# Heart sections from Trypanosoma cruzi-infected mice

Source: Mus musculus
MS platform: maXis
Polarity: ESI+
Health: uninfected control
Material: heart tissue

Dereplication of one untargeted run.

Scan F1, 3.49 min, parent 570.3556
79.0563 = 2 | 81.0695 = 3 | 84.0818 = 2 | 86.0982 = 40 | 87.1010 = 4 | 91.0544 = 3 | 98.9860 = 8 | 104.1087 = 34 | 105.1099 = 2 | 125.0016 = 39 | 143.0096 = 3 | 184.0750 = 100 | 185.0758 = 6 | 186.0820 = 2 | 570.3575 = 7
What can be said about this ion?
Lipid: LPC 22:5 (C30H52NO7P, [M+H]+).

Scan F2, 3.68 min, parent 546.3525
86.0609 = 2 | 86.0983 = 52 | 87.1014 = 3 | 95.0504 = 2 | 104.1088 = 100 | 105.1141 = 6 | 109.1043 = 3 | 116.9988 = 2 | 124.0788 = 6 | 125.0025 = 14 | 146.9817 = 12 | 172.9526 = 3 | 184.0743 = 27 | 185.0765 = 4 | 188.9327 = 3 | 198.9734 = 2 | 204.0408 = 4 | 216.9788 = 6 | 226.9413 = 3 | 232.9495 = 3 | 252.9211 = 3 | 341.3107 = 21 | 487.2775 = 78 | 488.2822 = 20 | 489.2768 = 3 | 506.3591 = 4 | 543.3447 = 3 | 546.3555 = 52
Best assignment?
[M+Na]+ of C26H54NO7P. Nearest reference: LPC 18:0; the fit is partial. The spectrum gives chain length, not branching or attachment site.

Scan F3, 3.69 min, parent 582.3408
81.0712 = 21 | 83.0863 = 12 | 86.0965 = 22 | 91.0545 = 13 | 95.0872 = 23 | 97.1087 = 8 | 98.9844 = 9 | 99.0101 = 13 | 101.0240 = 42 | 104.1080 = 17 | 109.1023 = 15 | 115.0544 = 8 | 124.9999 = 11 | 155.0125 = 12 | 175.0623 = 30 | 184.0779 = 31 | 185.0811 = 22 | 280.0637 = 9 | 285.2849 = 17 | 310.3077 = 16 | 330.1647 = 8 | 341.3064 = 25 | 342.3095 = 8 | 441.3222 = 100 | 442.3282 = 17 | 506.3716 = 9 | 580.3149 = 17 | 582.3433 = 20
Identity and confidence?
The ion is C27H53NO10P+. Estimated probability 0.99.

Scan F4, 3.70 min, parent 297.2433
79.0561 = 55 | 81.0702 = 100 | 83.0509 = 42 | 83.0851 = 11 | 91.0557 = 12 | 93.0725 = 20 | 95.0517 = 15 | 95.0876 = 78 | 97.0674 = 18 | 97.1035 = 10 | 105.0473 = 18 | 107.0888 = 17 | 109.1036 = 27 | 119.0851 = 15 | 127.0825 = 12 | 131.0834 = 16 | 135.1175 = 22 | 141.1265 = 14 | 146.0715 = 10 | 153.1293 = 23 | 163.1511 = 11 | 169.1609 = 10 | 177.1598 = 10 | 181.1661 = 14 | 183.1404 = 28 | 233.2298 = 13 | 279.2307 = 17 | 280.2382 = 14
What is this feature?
The ion is C18H33O3+. Estimated probability 1.00.

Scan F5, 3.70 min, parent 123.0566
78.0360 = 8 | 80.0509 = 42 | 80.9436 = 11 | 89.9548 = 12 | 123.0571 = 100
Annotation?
Fragments: 80.0509 C5H6N+, 78.0360 C5H4N+. Ion C6H7N2O+, likely [M+H]+ of C6H6N2O; structure open. Estimated probability 0.92.
Structure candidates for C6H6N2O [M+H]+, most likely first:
  Nicotinamide, NC(=O)c1cccnc1, p=38%
  Isonicotinamide, NC(=O)c1ccncc1, p=12%
  4H-pyrrolo[1,2-e][1,2,5]oxadiazine, C1=NOc2cccn2C1, p=4%
  none of these, p=46%

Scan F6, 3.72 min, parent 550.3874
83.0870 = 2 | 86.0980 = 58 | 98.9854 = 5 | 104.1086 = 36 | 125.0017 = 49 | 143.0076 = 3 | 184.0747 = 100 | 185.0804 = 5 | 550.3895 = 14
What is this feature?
Fragment formulas: 184.0747 C5H15NO4P+, 125.0017 C2H6O4P+, 86.0980 C5H12N+. lysophosphatidylcholine; LPC 20:1; C28H56NO7P; [M+H]+.

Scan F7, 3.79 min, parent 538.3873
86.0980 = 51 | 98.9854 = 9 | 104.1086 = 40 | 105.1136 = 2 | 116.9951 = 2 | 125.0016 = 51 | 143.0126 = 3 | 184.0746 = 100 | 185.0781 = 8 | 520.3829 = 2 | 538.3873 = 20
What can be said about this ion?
Level 3: LPC 19:0 | C27H56NO7P | [M+H]+. The spectrum gives chain length, not branching or attachment site.

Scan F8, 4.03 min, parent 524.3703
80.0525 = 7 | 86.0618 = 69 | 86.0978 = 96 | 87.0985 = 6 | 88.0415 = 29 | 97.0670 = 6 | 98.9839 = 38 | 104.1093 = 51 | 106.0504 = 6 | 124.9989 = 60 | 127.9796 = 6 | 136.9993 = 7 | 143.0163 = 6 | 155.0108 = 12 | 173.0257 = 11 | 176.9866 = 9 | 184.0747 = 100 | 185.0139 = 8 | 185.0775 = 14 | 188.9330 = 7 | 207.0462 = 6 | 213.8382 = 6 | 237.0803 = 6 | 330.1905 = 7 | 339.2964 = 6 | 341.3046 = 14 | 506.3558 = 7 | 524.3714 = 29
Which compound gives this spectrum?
The ion is C26H55NO7P+. Estimated probability 1.00.

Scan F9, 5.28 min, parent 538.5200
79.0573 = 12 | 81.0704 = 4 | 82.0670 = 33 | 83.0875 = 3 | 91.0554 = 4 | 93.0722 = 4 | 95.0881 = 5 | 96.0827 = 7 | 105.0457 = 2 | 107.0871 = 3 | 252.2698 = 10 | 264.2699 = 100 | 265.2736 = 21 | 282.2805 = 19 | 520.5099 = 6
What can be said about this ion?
Assigned ions: 282.2805 C18H36NO+, 264.2699 C18H34N+, 82.0670 C5H8N+. Level 3: Cer 18:1;O2/16:0 | C34H67NO3 | [M+H]+.
